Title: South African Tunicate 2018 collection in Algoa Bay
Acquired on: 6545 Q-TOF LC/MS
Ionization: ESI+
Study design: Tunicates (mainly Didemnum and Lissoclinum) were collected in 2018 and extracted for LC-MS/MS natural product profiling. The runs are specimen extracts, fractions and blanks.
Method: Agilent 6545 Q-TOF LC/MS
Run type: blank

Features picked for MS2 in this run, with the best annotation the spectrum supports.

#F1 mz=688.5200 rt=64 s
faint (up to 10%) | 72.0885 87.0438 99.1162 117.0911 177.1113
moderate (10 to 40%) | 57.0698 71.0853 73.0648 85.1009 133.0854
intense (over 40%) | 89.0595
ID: Likely formula C34H70O12 ([M+NH4]+, ion C34H74NO12+). Likely class: Organooxygen compounds.
Chance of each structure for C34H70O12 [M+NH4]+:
  CCCCCCCCCCCCOCCOCCOCCOCCOCCOCCOCCOCCOCCOCCOCCO 0.30
  not listed 0.70
Peaks:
  133.0854 = C6H13O3+
  117.0911 = C6H13O2+
  99.1162 = C7H15+
  89.0595 = C4H9O2+
  87.0438 = C4H7O2+
  85.1009 = C6H13+
  73.0648 = C4H9O+
  71.0853 = C5H11+
  57.0698 = C4H9+

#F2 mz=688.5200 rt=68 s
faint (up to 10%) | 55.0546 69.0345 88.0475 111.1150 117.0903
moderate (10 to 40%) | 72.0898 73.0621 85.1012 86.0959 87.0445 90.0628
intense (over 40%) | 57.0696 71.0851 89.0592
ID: Likely formula C34H70O12 ([M+NH4]+, ion C34H74NO12+). Likely class: Organooxygen compounds.
Chance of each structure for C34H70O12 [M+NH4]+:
  CCCCCCCCCCCCOCCOCCOCCOCCOCCOCCOCCOCCOCCOCCOCCO 0.30
  not listed 0.70
Peaks:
  117.0903 = C6H13O2+
  89.0592 = C4H9O2+
  87.0445 = C4H7O2+
  85.1012 = C6H13+
  71.0851 = C5H11+
  57.0696 = C4H9+
  55.0546 = C4H7+

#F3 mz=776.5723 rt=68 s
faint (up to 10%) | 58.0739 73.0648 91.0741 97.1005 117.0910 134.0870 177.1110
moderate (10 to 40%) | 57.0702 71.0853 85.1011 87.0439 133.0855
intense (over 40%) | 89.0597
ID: Likely formula C38H78O14 ([M+NH4]+, ion C38H82NO14+).
Chance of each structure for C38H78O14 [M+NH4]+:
  CCCCCCCCCCCCOCCOCCOCCOCCOCCOCCOCCOCCOCCOCCOCCOCCOCCO 0.30
  not listed 0.70
Peaks:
  133.0855 = C6H13O3+
  117.0910 = C6H13O2+
  89.0597 = C4H9O2+
  87.0439 = C4H7O2+
  85.1011 = C6H13+
  73.0648 = C4H9O+
  71.0853 = C5H11+
  57.0702 = C4H9+

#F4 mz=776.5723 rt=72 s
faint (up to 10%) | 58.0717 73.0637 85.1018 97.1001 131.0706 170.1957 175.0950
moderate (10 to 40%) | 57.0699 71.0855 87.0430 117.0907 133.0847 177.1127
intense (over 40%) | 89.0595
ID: Likely formula C38H78O14 ([M+NH4]+, ion C38H82NO14+).
Chance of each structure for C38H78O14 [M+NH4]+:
  CCCCCCCCCCCCOCCOCCOCCOCCOCCOCCOCCOCCOCCOCCOCCOCCOCCO 0.30
  not listed 0.70
Peaks:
  177.1127 = C8H17O4+
  131.0706 = C6H11O3+
  117.0907 = C6H13O2+
  89.0595 = C4H9O2+
  85.1018 = C6H13+
  71.0855 = C5H11+
  57.0699 = C4H9+

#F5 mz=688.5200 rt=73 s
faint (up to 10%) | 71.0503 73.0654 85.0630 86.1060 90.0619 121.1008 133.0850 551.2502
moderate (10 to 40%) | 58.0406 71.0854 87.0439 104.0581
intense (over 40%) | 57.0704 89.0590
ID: Likely formula C34H70O12 ([M+NH4]+, ion C34H74NO12+). Likely class: Organooxygen compounds.
Chance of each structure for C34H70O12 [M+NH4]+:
  CCCCCCCCCCCCOCCOCCOCCOCCOCCOCCOCCOCCOCCOCCOCCO 0.30
  not listed 0.70
Peaks:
  133.0850 = C6H13O3+
  121.1008 = C9H13+
  89.0590 = C4H9O2+
  87.0439 = C4H7O2+
  71.0854 = C5H11+
  57.0704 = C4H9+

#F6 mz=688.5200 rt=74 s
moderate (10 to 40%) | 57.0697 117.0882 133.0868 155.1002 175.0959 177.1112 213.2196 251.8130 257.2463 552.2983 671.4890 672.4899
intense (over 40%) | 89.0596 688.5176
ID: Composition C34H74NO12+; not identified further. Likely class: Organooxygen compounds.
Peaks:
  688.5176 = precursor
  672.4899 = C33H70NO12+ (loss of CH4)
  257.2463 = C16H33O2+
  177.1112 = C8H17O4+
  175.0959 = C8H15O4+
  133.0868 = C6H13O3+
  89.0596 = C4H9O2+
  57.0697 = C4H9+

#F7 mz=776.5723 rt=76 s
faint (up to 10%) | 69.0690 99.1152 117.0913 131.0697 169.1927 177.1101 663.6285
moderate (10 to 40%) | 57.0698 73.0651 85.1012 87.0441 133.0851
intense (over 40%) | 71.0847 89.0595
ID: Likely formula C38H78O14 ([M+NH4]+, ion C38H82NO14+). Likely class: Organooxygen compounds.
Chance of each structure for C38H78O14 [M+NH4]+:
  CCCCCCCCCCCCOCCOCCOCCOCCOCCOCCOCCOCCOCCOCCOCCOCCOCCO 0.30
  not listed 0.70
Peaks:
  133.0851 = C6H13O3+
  131.0697 = C6H11O3+
  117.0913 = C6H13O2+
  89.0595 = C4H9O2+
  87.0441 = C4H7O2+
  85.1012 = C6H13+
  73.0651 = C4H9O+
  71.0847 = C5H11+
  69.0690 = C5H9+
  57.0698 = C4H9+

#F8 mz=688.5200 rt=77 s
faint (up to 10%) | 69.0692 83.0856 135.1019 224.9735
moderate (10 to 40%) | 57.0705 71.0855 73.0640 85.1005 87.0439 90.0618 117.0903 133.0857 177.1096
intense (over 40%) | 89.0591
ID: Likely formula C34H70O12 ([M+NH4]+, ion C34H74NO12+). Likely class: Organooxygen compounds.
Chance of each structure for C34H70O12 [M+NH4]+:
  CCCCCCCCCCCCOCCOCCOCCOCCOCCOCCOCCOCCOCCOCCOCCO 0.30
  not listed 0.70
Peaks:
  135.1019 = C6H15O3+
  133.0857 = C6H13O3+
  117.0903 = C6H13O2+
  89.0591 = C4H9O2+
  87.0439 = C4H7O2+
  85.1005 = C6H13+
  83.0856 = C6H11+
  73.0640 = C4H9O+
  71.0855 = C5H11+
  69.0692 = C5H9+
  57.0705 = C4H9+

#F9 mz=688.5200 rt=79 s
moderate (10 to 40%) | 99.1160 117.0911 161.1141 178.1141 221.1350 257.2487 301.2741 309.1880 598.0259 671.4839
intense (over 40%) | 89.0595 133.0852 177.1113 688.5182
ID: Likely formula C34H70O12 ([M+NH4]+, ion C34H74NO12+). Likely class: Organooxygen compounds.
Chance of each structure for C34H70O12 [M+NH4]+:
  CCCCCCCCCCCCOCCOCCOCCOCCOCCOCCOCCOCCOCCOCCOCCO 0.40
  CCCCCCCOCCOCCOCCOCCOCCOCCOCCOCCOCCOCCOCCOCCCCC 0.10
  CCCCCCCCCOCCOCCOCCOCCOCCOCCOCCOCCOCCOCCOCCOCCC 0.03
  not listed 0.47
Peaks:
  688.5182 = precursor
  301.2741 = C18H37O3+
  257.2487 = C16H33O2+
  177.1113 = C8H17O4+
  133.0852 = C6H13O3+
  117.0911 = C6H13O2+
  99.1160 = C7H15+
  89.0595 = C4H9O2+

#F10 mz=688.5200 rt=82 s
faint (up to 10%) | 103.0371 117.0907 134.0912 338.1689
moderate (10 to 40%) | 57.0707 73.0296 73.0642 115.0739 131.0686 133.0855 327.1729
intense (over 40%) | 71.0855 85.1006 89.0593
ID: Likely formula C34H70O12 ([M+NH4]+, ion C34H74NO12+). Likely class: Organooxygen compounds.
Chance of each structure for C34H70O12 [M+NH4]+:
  CCCCCCCCCCCCOCCOCCOCCOCCOCCOCCOCCOCCOCCOCCOCCO 0.30
  not listed 0.70
Peaks:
  133.0855 = C6H13O3+
  117.0907 = C6H13O2+
  89.0593 = C4H9O2+
  85.1006 = C6H13+
  73.0642 = C4H9O+
  71.0855 = C5H11+
  57.0707 = C4H9+

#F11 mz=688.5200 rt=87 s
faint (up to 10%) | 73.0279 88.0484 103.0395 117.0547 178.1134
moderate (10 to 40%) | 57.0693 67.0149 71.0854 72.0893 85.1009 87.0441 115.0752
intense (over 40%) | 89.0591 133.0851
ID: Likely formula C34H70O12 ([M+NH4]+, ion C34H74NO12+). Likely class: Organooxygen compounds.
Chance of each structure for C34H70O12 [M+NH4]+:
  CCCCCCCCCCCCOCCOCCOCCOCCOCCOCCOCCOCCOCCOCCOCCO 0.30
  not listed 0.70
Peaks:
  133.0851 = C6H13O3+
  117.0547 = C5H9O3+
  115.0752 = C6H11O2+
  103.0395 = C4H7O3+
  89.0591 = C4H9O2+
  87.0441 = C4H7O2+
  85.1009 = C6H13+
  73.0279 = C3H5O2+
  71.0854 = C5H11+
  57.0693 = C4H9+

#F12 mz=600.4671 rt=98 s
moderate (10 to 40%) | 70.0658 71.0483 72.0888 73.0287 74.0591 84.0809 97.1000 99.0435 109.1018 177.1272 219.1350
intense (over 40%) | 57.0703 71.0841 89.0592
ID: Composition C30H66NO10+; not identified further. Likely class: Organooxygen compounds.
Peaks:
  177.1272 = C12H17O+
  109.1018 = C8H13+
  99.0435 = C5H7O2+
  89.0592 = C4H9O2+
  73.0287 = C3H5O2+
  71.0483 = C4H7O+
  57.0703 = C4H9+

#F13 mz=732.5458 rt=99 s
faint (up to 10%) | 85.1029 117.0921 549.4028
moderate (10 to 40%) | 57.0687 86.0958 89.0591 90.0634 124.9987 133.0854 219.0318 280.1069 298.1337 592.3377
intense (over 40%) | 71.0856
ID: Composition C36H78NO13+; not identified further.
Peaks:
  133.0854 = C6H13O3+
  89.0591 = C4H9O2+
  71.0856 = C5H11+

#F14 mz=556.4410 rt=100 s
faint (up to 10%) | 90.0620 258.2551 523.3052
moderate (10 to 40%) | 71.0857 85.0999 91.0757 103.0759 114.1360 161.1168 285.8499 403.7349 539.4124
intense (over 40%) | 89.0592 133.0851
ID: Likely formula C28H58O9 ([M+NH4]+, ion C28H62NO9+). Likely class: Organooxygen compounds.
Chance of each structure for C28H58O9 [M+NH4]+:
  Octaethylene glycol monododecyl ether, CCCCCCCCCCCCOCCOCCOCCOCCOCCOCCOCCOCCO 0.50
  not listed 0.50
Peaks:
  539.4124 = C28H59O9+ (loss of NH3)
  161.1168 = C8H17O3+
  133.0851 = C6H13O3+
  103.0759 = C5H11O2+
  91.0757 = C4H11O2+
  89.0592 = C4H9O2+
  71.0857 = C5H11+

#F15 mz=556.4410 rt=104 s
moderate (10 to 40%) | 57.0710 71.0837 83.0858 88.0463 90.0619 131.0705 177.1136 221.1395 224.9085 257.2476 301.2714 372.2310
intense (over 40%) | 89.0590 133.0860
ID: Likely formula C28H58O9 ([M+NH4]+, ion C28H62NO9+). Likely class: Organooxygen compounds.
Chance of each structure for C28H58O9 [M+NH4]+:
  Octaethylene glycol monododecyl ether, CCCCCCCCCCCCOCCOCCOCCOCCOCCOCCOCCOCCO 0.50
  CCCCCCOCCOCCOCCOCCOCCOCCOCCOCCOCCCCCC 0.04
  not listed 0.46
Peaks:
  257.2476 = C16H33O2+
  133.0860 = C6H13O3+
  131.0705 = C6H11O3+
  89.0590 = C4H9O2+
  83.0858 = C6H11+

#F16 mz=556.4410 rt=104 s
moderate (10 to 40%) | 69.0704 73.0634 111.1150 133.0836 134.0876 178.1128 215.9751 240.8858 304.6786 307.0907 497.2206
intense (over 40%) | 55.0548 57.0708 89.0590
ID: Likely formula C28H58O9 ([M+NH4]+, ion C28H62NO9+). Likely class: Organooxygen compounds.
Chance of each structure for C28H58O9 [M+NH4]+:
  Octaethylene glycol monododecyl ether, CCCCCCCCCCCCOCCOCCOCCOCCOCCOCCOCCOCCO 0.45
  not listed 0.55
Peaks:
  89.0590 = C4H9O2+
  69.0704 = C5H9+
  57.0708 = C4H9+
  55.0548 = C4H7+

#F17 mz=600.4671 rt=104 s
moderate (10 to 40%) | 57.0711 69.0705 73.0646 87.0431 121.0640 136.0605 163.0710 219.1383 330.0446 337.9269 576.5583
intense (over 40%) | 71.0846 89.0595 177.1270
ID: Composition C30H66NO10+; not identified further. Likely class: Organooxygen compounds.
Peaks:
  219.1383 = C14H19O2+
  177.1270 = C12H17O+
  121.0640 = C8H9O+
  89.0595 = C4H9O2+
  87.0431 = C4H7O2+
  73.0646 = C4H9O+
  71.0846 = C5H11+
  69.0705 = C5H9+

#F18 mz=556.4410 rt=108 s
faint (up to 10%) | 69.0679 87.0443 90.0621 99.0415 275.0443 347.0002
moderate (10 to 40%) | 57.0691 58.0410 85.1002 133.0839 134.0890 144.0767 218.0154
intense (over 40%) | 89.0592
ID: Likely formula C28H58O9 ([M+NH4]+, ion C28H62NO9+). Likely class: Organooxygen compounds.
Chance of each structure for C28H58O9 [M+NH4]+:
  Octaethylene glycol monododecyl ether, CCCCCCCCCCCCOCCOCCOCCOCCOCCOCCOCCOCCO 0.50
  CCCCCCOCCOCCOCCOCCOCCOCCOCCOCCOCCCCCC 0.05
  not listed 0.45
Peaks:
  89.0592 = C4H9O2+
  87.0443 = C4H7O2+
  85.1002 = C6H13+
  57.0691 = C4H9+

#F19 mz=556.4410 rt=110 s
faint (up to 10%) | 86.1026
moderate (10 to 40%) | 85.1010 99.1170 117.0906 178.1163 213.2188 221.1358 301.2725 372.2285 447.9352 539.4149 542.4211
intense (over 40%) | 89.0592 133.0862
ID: Likely formula C28H58O9 ([M+NH4]+, ion C28H62NO9+). Likely class: Organooxygen compounds.
Chance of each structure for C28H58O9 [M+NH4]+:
  Octaethylene glycol monododecyl ether, CCCCCCCCCCCCOCCOCCOCCOCCOCCOCCOCCOCCO 0.50
  CCCCCCOCCOCCOCCOCCOCCOCCOCCOCCOCCCCCC 0.11
  not listed 0.39
Peaks:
  539.4149 = C28H59O9+ (loss of NH3)
  301.2725 = C18H37O3+
  133.0862 = C6H13O3+
  117.0906 = C6H13O2+
  99.1170 = C7H15+
  89.0592 = C4H9O2+
  85.1010 = C6H13+

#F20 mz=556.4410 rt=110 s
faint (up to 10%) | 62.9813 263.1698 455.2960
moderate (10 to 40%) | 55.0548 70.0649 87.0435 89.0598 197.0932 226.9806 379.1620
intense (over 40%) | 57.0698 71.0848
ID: Composition C28H62NO9+; not identified further. Likely class: Organooxygen compounds.
Peaks:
  89.0598 = C4H9O2+
  87.0435 = C4H7O2+
  71.0848 = C5H11+
  57.0698 = C4H9+
  55.0548 = C4H7+

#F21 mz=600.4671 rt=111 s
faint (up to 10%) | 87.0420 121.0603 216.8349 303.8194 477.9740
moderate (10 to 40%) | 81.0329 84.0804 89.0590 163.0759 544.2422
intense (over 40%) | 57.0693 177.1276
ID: Composition C30H66NO10+; not identified further. Likely class: Organooxygen compounds.
Peaks:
  177.1276 = C12H17O+
  163.0759 = C10H11O2+
  89.0590 = C4H9O2+
  81.0329 = C5H5O+
  57.0693 = C4H9+

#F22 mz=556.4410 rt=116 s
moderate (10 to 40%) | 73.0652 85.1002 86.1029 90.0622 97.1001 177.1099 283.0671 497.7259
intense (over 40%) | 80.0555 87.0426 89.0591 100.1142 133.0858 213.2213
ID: Likely formula C28H58O9 ([M+NH4]+, ion C28H62NO9+). Likely class: Organooxygen compounds.
Chance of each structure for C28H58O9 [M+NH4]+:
  Octaethylene glycol monododecyl ether, CCCCCCCCCCCCOCCOCCOCCOCCOCCOCCOCCOCCO 0.50
  CCCCCCOCCOCCOCCOCCOCCOCCOCCOCCOCCCCCC 0.04
  not listed 0.46
Peaks:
  213.2213 = C14H29O+
  133.0858 = C6H13O3+
  97.1001 = C7H13+
  89.0591 = C4H9O2+
  85.1002 = C6H13+
  73.0652 = C4H9O+

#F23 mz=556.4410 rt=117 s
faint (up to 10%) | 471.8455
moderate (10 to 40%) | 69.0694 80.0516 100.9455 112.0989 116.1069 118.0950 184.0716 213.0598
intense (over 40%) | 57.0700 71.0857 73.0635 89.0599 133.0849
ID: Composition C28H62NO9+; not identified further. Likely class: Organooxygen compounds.
Peaks:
  213.0598 = C6H13O8+
  133.0849 = C6H13O3+
  89.0599 = C4H9O2+
  71.0857 = C5H11+
  69.0694 = C5H9+
  57.0700 = C4H9+

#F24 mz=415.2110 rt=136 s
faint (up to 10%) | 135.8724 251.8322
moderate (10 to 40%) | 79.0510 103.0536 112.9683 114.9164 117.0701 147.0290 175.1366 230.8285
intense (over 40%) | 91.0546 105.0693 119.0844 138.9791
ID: Composition C24H31O6+; not identified further.
Chance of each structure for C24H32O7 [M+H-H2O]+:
  Schizandrin, COc1cc2c(c(OC)c1OC)-c1c(cc(OC)c(OC)c1OC)CC(C)(O)C(C)C2 0.11
  not listed 0.89
Peaks:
  147.0290 = C5H7O5+
  117.0701 = C9H9+
  105.0693 = C8H9+
  103.0536 = C8H7+
  91.0546 = C7H7+

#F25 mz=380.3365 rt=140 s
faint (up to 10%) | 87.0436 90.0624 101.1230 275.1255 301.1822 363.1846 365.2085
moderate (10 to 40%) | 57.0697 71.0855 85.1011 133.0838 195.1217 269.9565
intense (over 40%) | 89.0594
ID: 3,6,9,12-Tetraoxatetracosan-1-ol, CCCCCCCCCCCCOCCOCCOCCOCCO or a close isomer (C20H42O5, [M+NH4]+). Likely class: Organooxygen compounds.
Chance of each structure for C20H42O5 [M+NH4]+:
  3,6,9,12-Tetraoxatetracosan-1-ol, CCCCCCCCCCCCOCCOCCOCCOCCO 0.39
  2-[2-[2-[2-(5-methylundecoxy)ethoxy]ethoxy]ethoxy]ethanol, CCCCCCC(C)CCCCOCCOCCOCCOCCO 0.05
  not listed 0.56
Peaks:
  195.1217 = C8H19O5+ (loss of C12H27N)
  87.0436 = C4H7O2+
  85.1011 = C6H13+
  71.0855 = C5H11+
  57.0697 = C4H9+

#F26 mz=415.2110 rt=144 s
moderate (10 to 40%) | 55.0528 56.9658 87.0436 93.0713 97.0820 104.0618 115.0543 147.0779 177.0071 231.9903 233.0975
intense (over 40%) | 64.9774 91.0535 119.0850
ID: Composition C24H31O6+; not identified further.
Chance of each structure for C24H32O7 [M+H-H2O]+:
  Schizandrin, COc1cc2c(c(OC)c1OC)-c1c(cc(OC)c(OC)c1OC)CC(C)(O)C(C)C2 0.11
  not listed 0.89
Peaks:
  119.0850 = C9H11+
  115.0543 = C9H7+
  104.0618 = C8H8+•
  91.0535 = C7H7+
  87.0436 = C4H7O2+

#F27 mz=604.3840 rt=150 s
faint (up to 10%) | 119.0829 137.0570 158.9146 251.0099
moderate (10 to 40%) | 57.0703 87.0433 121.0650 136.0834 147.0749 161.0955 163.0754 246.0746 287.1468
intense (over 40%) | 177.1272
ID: Composition C34H54NO8+; not identified further. Likely class: Benzene and substituted derivatives.
Peaks:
  246.0746 = C13H12NO4+
  177.1272 = C12H17O+
  163.0754 = C10H11O2+
  161.0955 = C11H13O+
  121.0650 = C8H9O+
  87.0433 = C4H7O2+
  57.0703 = C4H9+

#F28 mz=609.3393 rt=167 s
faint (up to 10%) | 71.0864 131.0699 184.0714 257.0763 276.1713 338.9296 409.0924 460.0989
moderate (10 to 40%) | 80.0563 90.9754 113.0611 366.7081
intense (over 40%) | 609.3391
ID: No annotation.

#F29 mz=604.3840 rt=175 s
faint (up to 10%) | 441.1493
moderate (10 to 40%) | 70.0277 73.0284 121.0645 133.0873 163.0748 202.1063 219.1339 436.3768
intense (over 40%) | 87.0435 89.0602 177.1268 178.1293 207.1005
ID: Composition C34H54NO8+; not identified further. Likely class: Benzene and substituted derivatives.
Peaks:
  436.3768 = C27H50NO3+ (loss of C7H4O5)
  207.1005 = C12H15O3+
  202.1063 = C9H16NO4+
  177.1268 = C12H17O+
  163.0748 = C10H11O2+
  121.0645 = C8H9O+
  87.0435 = C4H7O2+
  73.0284 = C3H5O2+

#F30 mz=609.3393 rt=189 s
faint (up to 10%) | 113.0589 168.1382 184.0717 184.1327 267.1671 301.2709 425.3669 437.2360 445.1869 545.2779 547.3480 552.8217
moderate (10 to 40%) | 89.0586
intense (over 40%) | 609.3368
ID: Not annotated.

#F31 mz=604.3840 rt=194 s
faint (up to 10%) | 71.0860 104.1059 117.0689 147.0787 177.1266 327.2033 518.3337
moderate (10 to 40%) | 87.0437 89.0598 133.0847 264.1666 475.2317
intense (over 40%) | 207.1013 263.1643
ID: Cc1cc(CCC(=O)OCCOCCOCCOC(=O)CCc2cc(C)c(O)c(C(C)(C)C)c2)cc(C(C)(C)C)c1O or a close isomer (C34H50O8, [M+NH4]+). Likely class: Benzene and substituted derivatives.
Chance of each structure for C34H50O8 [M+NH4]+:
  Cc1cc(CCC(=O)OCCOCCOCCOC(=O)CCc2cc(C)c(O)c(C(C)(C)C)c2)cc(C(C)(C)C)c1O 0.30
  Cc1cc(O)c(C(C)(C)C)cc1CCC(=O)OCCOCCOCCOC(=O)CCc1cc(C(C)(C)C)c(O)cc1C 0.06
  Cc1cc(CCC(=O)OCCOCCOCCOC(=O)CCc2cc(C)c(O)c(CC(C)C)c2)cc(CC(C)C)c1O 0.03
  not listed 0.61
Peaks:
  475.2317 = C26H35O8+ (loss of C8H19N)
  263.1643 = C16H23O3+
  207.1013 = C12H15O3+
  177.1266 = C12H17O+
  117.0689 = C9H9+
  87.0437 = C4H7O2+
  71.0860 = C5H11+

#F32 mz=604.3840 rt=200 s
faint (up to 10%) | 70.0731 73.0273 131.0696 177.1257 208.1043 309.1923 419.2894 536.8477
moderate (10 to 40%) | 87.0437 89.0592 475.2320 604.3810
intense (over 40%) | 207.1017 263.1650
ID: Cc1cc(CCC(=O)OCCOCCOCCOC(=O)CCc2cc(C)c(O)c(C(C)(C)C)c2)cc(C(C)(C)C)c1O or a close isomer (C34H50O8, [M+NH4]+). Likely class: Benzene and substituted derivatives.
Chance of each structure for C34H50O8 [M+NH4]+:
  Cc1cc(CCC(=O)OCCOCCOCCOC(=O)CCc2cc(C)c(O)c(C(C)(C)C)c2)cc(C(C)(C)C)c1O 0.31
  Cc1cc(O)c(C(C)(C)C)cc1CCC(=O)OCCOCCOCCOC(=O)CCc1cc(C(C)(C)C)c(O)cc1C 0.06
  Cc1cc(CCC(=O)OCCOCCOCCOC(=O)CCc2cc(C)c(O)c(CC(C)C)c2)cc(CC(C)C)c1O 0.03
  not listed 0.60
Peaks:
  604.3810 = precursor
  475.2320 = C26H35O8+ (loss of C8H19N)
  309.1923 = C14H29O7+
  263.1650 = C16H23O3+
  207.1017 = C12H15O3+
  131.0696 = C6H11O3+
  87.0437 = C4H7O2+

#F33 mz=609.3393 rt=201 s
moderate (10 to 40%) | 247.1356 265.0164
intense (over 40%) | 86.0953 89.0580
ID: Not annotated.
